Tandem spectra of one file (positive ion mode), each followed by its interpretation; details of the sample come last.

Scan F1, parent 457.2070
strong (>30%): 133.1009 [C10H13+] 137.0960 [C9H13O+] 191.1430 [C13H19O+]
medium (5-30%): 107.0855 [C8H11+] 121.1016 [C9H13+] 134.1058 135.0805 [C9H11O+] 138.1002 149.1323 [C11H17+] 173.1328 [C13H17+]
Annotation: Ion formula C22H33O10+; adduct and structure open. Class: Fatty Acyls. RT = 4.2 min

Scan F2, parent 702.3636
strong (>30%): 162.0221 179.0481 308.0932 [C19H10N5+]
medium (5-30%): 217.1951 [C16H25+] 233.0611 299.2357 [C19H29N3+•] 537.2979 555.3095 609.3221 [C38H40F3N4+ (loss of C2H7NO3)] 684.3521 [C40H45F3N5O2+ (loss of H2O)]
Annotation: C40H47F3N5O3+ fits the precursor and fragments; [M+H]+ of C40H46F3N5O3. Structure not assigned. RT = 5.5 min

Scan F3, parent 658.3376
strong (>30%): 162.0220 [C5H8NO3S+] 179.0473 233.0594 297.2210 [C21H29O+] 308.0910 [C10H18N3O6S+] 315.2321 [C21H31O2+] 394.2274 [C18H36NO6S+] 475.2639 [C26H39N2O4S+] 476.2657
medium (5-30%): 511.2852 [C26H43N2O6S+]
Annotation: C31H52N3O10S+; most likely C31H51N3O10S as [M+H]+. No structure assigned. RT = 5.8 min

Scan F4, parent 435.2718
strong (>30%): 435.2719 [precursor]
medium (5-30%): 333.2401 [C19H34NaO3+] 357.2431 [C23H33O3+ (loss of H7NaO3)] 375.2521 [C21H36NaO4+ (loss of C2H4O2)]
weak (<5%): 334.2432 358.2487 373.2339 376.2535 377.2604 433.2563
Annotation: C23H40NaO6+; most likely C23H40O6 as [M+Na]+. No structure assigned. RT = 6.2 min

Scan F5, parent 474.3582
strong (>30%): 121.0651 [C8H9O+] 456.3468 [C29H46NO3+ (loss of H2O)]
medium (5-30%): 122.0670 136.0622 180.1017 [C10H14NO2+] 278.2501 336.2891 [C21H38NO2+] 457.3517 458.3507 474.3546 [precursor]
Annotation: Ion formula C29H48NO4+; adduct and structure open. RT = 6.3 min

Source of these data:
Source given for the study: food metagenome
Acquired on: maXis
Study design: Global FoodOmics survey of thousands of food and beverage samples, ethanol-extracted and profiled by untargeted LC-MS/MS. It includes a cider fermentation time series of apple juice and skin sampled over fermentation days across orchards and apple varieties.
Sample metadata: extract: ethanol-water; material: food; method: C18 reverse phase, positive ESI, maXis Impact HD
Study: GFOP - Food - Plate1-26;28
Tags: Food, Global FoodOmics, GFOP, Beverage
Accession: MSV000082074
